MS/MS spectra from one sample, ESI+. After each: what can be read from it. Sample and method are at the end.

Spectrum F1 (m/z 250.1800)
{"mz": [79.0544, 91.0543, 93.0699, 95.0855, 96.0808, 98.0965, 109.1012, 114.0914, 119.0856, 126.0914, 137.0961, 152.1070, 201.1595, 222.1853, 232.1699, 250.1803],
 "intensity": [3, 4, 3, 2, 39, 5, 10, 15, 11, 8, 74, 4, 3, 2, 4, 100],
 "ion": ["", "C7H7+", "", "", "C6H10N+", "C6H12N+", "C8H13+", "C6H12NO+", "C9H11+", "C7H12NO+", "C9H13O+", "C9H14NO+", "", "", "C15H22NO+", "precursor"]}
Call: The ion is C15H24NO2+. RT 7.9 min.

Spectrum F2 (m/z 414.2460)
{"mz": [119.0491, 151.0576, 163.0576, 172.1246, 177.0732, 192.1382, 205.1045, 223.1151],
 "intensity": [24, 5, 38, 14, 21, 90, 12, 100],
 "ion": ["C8H7O+", "C9H11S+", "C10H11S+", "C13H16+•", "C11H13S+", "C12H18NO+", "C13H17S+", "C13H19OS+"]}
Call: C25H36NO2S+ fits the precursor and fragments; [M+H]+ of C25H35NO2S. Structure not assigned. RT 8.0 min.

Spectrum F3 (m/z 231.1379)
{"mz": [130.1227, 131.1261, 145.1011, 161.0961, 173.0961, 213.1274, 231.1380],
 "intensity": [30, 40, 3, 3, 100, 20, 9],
 "ion": ["", "", "", "", "C12H13O+", "C15H17O+", "precursor"]}
Call: The ion is C15H19O2+. RT 8.0 min.

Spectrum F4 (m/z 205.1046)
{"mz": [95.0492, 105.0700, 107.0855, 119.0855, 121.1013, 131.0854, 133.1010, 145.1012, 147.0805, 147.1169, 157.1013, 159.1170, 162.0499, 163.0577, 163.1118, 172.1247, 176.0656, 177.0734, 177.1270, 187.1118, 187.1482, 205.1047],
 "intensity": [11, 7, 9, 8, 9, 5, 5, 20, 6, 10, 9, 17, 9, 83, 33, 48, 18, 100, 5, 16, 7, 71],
 "ion": ["", "C8H9+", "C8H11+", "C9H11+", "", "C10H11+", "", "C11H13+", "", "C11H15+", "C12H13+", "C12H15+", "", "C10H11S+", "", "C13H16+•", "C11H12S+•", "C11H13S+", "", "", "", "precursor"]}
Call: The ion is C13H17S+. RT 8.0 min.

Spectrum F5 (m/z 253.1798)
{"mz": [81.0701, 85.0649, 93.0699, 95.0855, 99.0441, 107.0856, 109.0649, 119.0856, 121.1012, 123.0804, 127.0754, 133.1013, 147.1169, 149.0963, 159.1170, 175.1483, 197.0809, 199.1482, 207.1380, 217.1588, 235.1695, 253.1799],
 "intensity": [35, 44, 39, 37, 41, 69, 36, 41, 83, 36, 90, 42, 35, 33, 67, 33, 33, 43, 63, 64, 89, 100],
 "ion": ["C6H9+", "C5H9O+", "C7H9+", "C7H11+", "C5H7O2+", "C8H11+", "C7H9O+", "C9H11+", "", "", "C7H11O2+", "", "C11H15+", "C10H13O+", "C12H15+", "C13H19+", "", "C15H19+", "C13H19O2+", "C15H21O+", "C15H23O2+", "precursor"]}
Call: C15H25O3+; most likely C15H24O3 as [M+H]+. No structure assigned. RT 8.0 min.

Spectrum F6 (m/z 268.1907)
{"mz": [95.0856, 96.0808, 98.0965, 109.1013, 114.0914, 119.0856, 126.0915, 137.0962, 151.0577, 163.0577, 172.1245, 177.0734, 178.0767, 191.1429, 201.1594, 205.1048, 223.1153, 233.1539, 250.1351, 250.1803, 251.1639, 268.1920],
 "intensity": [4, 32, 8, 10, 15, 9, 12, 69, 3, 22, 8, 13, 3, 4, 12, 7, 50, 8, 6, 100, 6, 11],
 "ion": ["", "C6H10N+", "C6H12N+", "C8H13+", "C6H12NO+", "C9H11+", "C7H12NO+", "C9H13O+", "", "", "", "", "", "", "", "", "", "C15H21O2+", "", "C15H24NO2+", "C15H23O3+", "precursor"]}
Call: The ion is C15H26NO3+. RT 8.1 min.
Possible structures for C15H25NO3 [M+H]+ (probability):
  2-[1-[(2-oxoazepan-1-yl)methyl]cyclohexyl]acetic acid, O=C(O)CC1(CN2CCCCCC2=O)CCCCC1 (0.24)
  not listed (0.76)

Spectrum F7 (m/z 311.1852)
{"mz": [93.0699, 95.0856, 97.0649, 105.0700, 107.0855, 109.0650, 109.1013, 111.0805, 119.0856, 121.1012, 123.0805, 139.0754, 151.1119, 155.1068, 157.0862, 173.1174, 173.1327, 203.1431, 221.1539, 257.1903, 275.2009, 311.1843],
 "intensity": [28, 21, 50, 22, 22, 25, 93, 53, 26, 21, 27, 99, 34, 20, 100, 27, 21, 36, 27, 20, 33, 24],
 "ion": ["C7H9+", "C7H11+", "C6H9O+", "C8H9+", "C8H11+", "C7H9O+", "C8H13+", "C7H11O+", "C9H11+", "", "", "C8H11O2+", "C10H15O+", "C9H15O2+", "C8H13O3+", "C9H17O3+", "C13H17+", "C14H19O+", "C14H21O2+", "", "", "precursor"]}
Call: The ion is C17H27O5+. RT 8.1 min.

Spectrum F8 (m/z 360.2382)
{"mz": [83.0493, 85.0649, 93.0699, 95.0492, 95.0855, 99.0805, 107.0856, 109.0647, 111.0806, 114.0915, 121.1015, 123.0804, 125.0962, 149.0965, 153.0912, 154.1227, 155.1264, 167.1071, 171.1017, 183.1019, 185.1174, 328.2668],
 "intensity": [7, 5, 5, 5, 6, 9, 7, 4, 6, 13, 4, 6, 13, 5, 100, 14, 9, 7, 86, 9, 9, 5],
 "ion": ["C5H7O+", "C5H9O+", "C7H9+", "C6H7O+", "C7H11+", "C6H11O+", "C8H11+", "C7H9O+", "C7H11O+", "C6H12NO+", "", "", "C8H13O+", "C10H13O+", "C9H13O2+", "C9H16NO+", "", "C10H15O2+", "C9H15O3+", "C10H15O3+", "C10H17O3+", ""]}
Call: The ion is C18H34NO6+. This ion alone may not settle the call. RT 8.1 min.

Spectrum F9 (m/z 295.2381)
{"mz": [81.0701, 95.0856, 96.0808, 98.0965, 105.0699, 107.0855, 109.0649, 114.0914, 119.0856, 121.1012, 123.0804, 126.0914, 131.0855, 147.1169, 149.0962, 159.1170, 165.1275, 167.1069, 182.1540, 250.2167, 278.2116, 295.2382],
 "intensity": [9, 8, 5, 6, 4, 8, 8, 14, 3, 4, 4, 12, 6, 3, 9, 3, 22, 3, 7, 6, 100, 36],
 "ion": ["C6H9+", "C7H11+", "C6H10N+", "C6H12N+", "C8H9+", "C8H11+", "C7H9O+", "C6H12NO+", "", "", "", "C7H12NO+", "C10H11+", "", "C10H13O+", "", "C11H17O+", "", "C11H20NO+", "C16H28NO+", "C17H28NO2+", "precursor"]}
Call: The ion is C17H31N2O2+. RT 8.1 min.

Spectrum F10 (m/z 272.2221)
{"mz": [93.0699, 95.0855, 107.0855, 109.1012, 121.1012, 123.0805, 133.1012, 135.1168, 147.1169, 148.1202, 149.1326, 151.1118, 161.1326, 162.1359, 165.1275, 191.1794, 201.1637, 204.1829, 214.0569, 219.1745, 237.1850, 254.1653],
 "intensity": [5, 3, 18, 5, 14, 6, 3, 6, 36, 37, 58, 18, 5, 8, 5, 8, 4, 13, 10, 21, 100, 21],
 "ion": ["C7H9+", "", "C8H11+", "C8H13+", "", "", "", "C10H15+", "C11H15+", "", "C11H17+", "", "C12H17+", "", "", "C14H23+", "C15H21+", "", "", "C15H23O+", "C15H25O2+", ""]}
Call: C15H30NO3+; most likely C15H26O3 as [M+NH4]+. No structure assigned. RT 8.1 min.

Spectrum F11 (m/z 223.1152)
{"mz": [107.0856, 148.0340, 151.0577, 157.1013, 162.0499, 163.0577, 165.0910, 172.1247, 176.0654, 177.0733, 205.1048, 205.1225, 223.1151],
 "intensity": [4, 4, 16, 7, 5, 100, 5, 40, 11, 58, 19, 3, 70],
 "ion": ["", "", "C9H11S+", "C12H13+", "", "C10H11S+", "", "C13H16+•", "C11H12S+•", "C11H13S+", "C13H17S+", "", "precursor"]}
Call: The ion is C13H19OS+. Likely class: Thiophenols. RT 8.2 min.

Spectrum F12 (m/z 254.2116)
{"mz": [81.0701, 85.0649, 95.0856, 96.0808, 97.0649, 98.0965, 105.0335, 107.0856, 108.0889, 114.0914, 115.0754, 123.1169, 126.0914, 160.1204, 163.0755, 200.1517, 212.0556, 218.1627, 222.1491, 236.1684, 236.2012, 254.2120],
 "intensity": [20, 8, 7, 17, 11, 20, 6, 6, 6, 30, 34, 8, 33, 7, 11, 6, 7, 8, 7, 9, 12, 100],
 "ion": ["C6H9+", "C5H9O+", "C7H11+", "C6H10N+", "C6H9O+", "C6H12N+", "C7H5O+", "C8H11+", "", "C6H12NO+", "C6H11O2+", "C9H15+", "C7H12NO+", "", "", "", "", "", "", "", "C15H26NO+", "precursor"]}
Call: The ion is C15H28NO2+. RT 8.2 min.

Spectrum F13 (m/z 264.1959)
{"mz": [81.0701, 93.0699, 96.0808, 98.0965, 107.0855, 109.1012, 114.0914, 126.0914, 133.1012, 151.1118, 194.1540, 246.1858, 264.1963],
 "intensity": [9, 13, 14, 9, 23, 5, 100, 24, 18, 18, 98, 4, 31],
 "ion": ["C6H9+", "C7H9+", "C6H10N+", "C6H12N+", "C8H11+", "C8H13+", "C6H12NO+", "C7H12NO+", "", "C10H15O+", "C12H20NO+", "C16H24NO+", "precursor"]}
Call: The ion is C16H26NO2+. RT 8.2 min.

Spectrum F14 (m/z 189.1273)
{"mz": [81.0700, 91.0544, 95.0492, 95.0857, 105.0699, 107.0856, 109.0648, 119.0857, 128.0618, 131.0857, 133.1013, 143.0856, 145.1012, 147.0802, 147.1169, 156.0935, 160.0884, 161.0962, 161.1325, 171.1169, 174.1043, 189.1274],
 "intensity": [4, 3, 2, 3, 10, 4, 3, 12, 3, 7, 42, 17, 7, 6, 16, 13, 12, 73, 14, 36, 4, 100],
 "ion": ["C6H9+", "", "", "", "C8H9+", "C8H11+", "", "C9H11+", "", "C10H11+", "", "C11H11+", "C11H13+", "C10H11O+", "C11H15+", "C12H12+•", "C11H12O+•", "C11H13O+", "C12H17+", "C13H15+", "", "precursor"]}
Call: The ion is C13H17O+. RT 8.2 min.

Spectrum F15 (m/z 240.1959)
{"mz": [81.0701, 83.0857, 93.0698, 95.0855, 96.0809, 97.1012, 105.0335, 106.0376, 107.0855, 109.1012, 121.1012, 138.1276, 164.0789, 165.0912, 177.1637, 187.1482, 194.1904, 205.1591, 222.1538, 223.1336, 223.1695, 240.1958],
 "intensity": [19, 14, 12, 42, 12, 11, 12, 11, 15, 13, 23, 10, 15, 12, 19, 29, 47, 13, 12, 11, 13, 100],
 "ion": ["C6H9+", "C6H11+", "C7H9+", "C7H11+", "C6H10N+", "C7H13+", "C7H5O+", "", "C8H11+", "C8H13+", "", "C9H16N+", "", "", "C13H21+", "C14H19+", "C13H24N+", "C14H21O+", "", "", "C14H23O2+", "precursor"]}
Call: The ion is C14H26NO2+. RT 8.2 min.
Possible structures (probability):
  14-amino-14-oxotetradecanoic acid, NC(=O)CCCCCCCCCCCCC(=O)O as [M+H-H2O]+ (in silico) (0.11)
  azacyclopentadecane-2,15-dione, O=C1CCCCCCCCCCCCC(=O)N1 as [M+H]+ (0.09)
  13-cyanotridecanoic acid, N#CCCCCCCCCCCCCC(=O)O as [M+H]+ (0.05)
  not listed (0.75)

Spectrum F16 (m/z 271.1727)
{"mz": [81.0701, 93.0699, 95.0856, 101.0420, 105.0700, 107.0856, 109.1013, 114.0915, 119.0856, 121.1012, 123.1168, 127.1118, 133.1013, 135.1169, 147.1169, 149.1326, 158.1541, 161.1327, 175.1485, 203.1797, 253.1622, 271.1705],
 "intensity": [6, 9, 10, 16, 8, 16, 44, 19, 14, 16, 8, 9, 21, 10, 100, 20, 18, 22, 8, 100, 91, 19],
 "ion": ["C6H9+", "C7H9+", "C7H11+", "C5H9S+", "C8H9+", "C8H11+", "C8H13+", "", "C9H11+", "", "C9H15+", "C8H15O+", "", "C10H15+", "C11H15+", "C11H17+", "", "C12H17+", "C13H19+", "C15H23+", "C15H25OS+", "precursor"]}
Call: The ion is C15H27O2S+. RT 8.2 min.

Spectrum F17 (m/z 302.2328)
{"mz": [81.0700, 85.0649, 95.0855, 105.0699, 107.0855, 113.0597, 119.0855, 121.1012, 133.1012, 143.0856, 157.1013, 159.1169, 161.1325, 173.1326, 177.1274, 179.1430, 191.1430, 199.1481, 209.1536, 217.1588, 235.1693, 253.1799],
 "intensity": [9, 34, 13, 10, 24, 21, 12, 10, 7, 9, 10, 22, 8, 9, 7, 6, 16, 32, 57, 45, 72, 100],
 "ion": ["C6H9+", "C5H9O+", "C7H11+", "C8H9+", "C8H11+", "C6H9O2+", "C9H11+", "", "", "C11H11+", "C12H13+", "C12H15+", "C12H17+", "C13H17+", "", "", "C13H19O+", "C15H19+", "C13H21O2+", "C15H21O+", "C15H23O2+", "C15H25O3+"]}
Call: The ion is C16H32NO4+. RT 8.3 min.

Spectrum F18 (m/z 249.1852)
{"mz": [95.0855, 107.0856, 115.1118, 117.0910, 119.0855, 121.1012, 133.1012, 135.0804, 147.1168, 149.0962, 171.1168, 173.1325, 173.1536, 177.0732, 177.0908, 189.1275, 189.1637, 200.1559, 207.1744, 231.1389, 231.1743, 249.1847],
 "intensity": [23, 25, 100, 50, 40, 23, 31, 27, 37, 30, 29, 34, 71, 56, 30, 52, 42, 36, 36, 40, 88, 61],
 "ion": ["C7H11+", "C8H11+", "C7H15O+", "C6H13O2+", "C9H11+", "", "", "C9H11O+", "C11H15+", "C10H13O+", "C13H15+", "C13H17+", "C10H21O2+", "", "C11H13O2+", "C13H17O+", "C14H21+", "C15H20+•", "C14H23O+", "", "C16H23O+", "precursor"]}
Call: The ion is C16H25O2+. RT 8.3 min.

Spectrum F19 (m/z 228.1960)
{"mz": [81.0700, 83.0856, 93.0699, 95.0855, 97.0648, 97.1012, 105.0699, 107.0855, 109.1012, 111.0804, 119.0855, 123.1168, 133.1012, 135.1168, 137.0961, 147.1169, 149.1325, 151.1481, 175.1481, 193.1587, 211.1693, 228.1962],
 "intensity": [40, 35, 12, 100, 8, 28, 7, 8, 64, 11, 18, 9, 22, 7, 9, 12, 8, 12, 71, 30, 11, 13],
 "ion": ["C6H9+", "C6H11+", "C7H9+", "C7H11+", "C6H9O+", "C7H13+", "C8H9+", "C8H11+", "C8H13+", "C7H11O+", "C9H11+", "C9H15+", "", "C10H15+", "", "C11H15+", "C11H17+", "C11H19+", "C13H19+", "C13H21O+", "C13H23O2+", "precursor"]}
Call: The ion is C13H26NO2+. Likely class: Fatty Acyls. RT 8.3 min.

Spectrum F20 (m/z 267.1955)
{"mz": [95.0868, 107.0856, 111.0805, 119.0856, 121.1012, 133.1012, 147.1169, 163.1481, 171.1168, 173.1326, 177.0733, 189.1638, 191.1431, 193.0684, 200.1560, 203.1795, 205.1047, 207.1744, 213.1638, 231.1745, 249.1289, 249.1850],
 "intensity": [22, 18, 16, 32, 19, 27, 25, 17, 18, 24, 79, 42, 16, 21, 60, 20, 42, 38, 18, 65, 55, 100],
 "ion": ["", "C8H11+", "C7H11O+", "C9H11+", "", "", "C11H15+", "C12H19+", "C13H15+", "C13H17+", "", "C14H21+", "C13H19O+", "", "C15H20+•", "C15H23+", "", "C14H23O+", "C16H21+", "C16H23O+", "", "C16H25O2+"]}
Call: The ion is C16H27O3+. RT 8.3 min.

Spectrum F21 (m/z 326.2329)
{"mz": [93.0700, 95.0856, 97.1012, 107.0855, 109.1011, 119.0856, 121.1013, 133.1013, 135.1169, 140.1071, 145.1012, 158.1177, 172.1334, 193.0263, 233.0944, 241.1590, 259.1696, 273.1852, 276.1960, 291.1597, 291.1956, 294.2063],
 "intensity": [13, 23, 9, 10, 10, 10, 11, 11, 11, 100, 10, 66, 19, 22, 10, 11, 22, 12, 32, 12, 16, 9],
 "ion": ["C7H9+", "C7H11+", "C7H13+", "C8H11+", "C8H13+", "C9H11+", "", "", "C10H15+", "C8H14NO+", "C11H13+", "C8H16NO2+", "C9H18NO2+", "", "", "C17H21O+", "C17H23O2+", "C18H25O2+", "C17H26NO2+", "", "C18H27O3+", "C17H28NO3+"]}
Call: The ion is C18H32NO4+. RT 8.3 min.

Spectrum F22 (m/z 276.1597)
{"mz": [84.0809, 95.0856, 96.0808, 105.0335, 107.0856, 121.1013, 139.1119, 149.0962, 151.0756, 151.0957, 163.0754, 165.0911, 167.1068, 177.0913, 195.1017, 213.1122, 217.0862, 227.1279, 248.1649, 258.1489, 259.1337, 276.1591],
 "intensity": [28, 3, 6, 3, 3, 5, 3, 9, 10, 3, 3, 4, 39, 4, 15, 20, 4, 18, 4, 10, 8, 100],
 "ion": ["C5H10N+", "C7H11+", "C6H10N+", "C7H5O+", "C8H11+", "", "C9H15O+", "C10H13O+", "C9H11O2+", "", "C10H11O2+", "C10H13O2+", "C10H15O2+", "C11H13O2+", "C11H15O3+", "", "C13H13O3+", "", "C15H22NO2+", "C16H20NO2+", "C16H19O3+", "precursor"]}
Call: C16H22NO3+; most likely C16H21NO3 as [M+H]+. No structure assigned. RT 8.3 min.

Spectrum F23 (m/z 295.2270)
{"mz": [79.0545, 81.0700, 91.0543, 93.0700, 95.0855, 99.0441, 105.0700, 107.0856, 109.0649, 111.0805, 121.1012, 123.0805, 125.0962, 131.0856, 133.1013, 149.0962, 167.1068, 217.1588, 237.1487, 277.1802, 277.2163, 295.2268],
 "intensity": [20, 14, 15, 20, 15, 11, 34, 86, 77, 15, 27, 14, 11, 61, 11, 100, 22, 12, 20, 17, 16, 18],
 "ion": ["C6H7+", "C6H9+", "C7H7+", "C7H9+", "C7H11+", "C5H7O2+", "C8H9+", "C8H11+", "C7H9O+", "C7H11O+", "", "", "C8H13O+", "C10H11+", "", "C10H13O+", "C10H15O2+", "C15H21O+", "C14H21O3+", "", "C18H29O2+", "precursor"]}
Call: The ion is C18H31O3+. RT 8.3 min.

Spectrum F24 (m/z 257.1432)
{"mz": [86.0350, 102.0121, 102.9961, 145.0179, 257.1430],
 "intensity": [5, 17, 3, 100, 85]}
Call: C11H21N4OS+; most likely C11H20N4OS as [M+H]+. No structure assigned. RT 8.5 min.

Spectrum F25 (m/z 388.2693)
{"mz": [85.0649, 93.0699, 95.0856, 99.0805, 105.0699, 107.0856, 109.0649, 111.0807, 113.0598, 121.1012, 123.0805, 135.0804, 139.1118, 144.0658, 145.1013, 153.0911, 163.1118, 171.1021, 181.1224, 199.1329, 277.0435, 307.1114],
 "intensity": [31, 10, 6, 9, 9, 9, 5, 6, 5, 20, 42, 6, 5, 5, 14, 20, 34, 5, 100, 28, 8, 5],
 "ion": ["C5H9O+", "C7H9+", "C7H11+", "C6H11O+", "C8H9+", "C8H11+", "C7H9O+", "C7H11O+", "C6H9O2+", "", "", "C9H11O+", "C9H15O+", "", "C11H13+", "C9H13O2+", "C11H15O+", "C9H15O3+", "C11H17O2+", "C11H19O3+", "", ""]}
Call: C20H38NO6+; most likely C20H34O6 as [M+NH4]+. No structure assigned. RT 8.5 min.

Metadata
Source given for the study: environmental samples
Mass spectrometer: Q Exactive
Preparation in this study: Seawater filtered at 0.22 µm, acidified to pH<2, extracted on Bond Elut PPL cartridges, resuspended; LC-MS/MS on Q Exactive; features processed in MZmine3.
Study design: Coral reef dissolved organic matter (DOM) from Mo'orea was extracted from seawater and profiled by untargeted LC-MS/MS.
Setting: coral reef, Mo'orea
Material: seawater DOM (PPL extract)
Method: Q Exactive LC-MS/MS, PPL extract
Dataset: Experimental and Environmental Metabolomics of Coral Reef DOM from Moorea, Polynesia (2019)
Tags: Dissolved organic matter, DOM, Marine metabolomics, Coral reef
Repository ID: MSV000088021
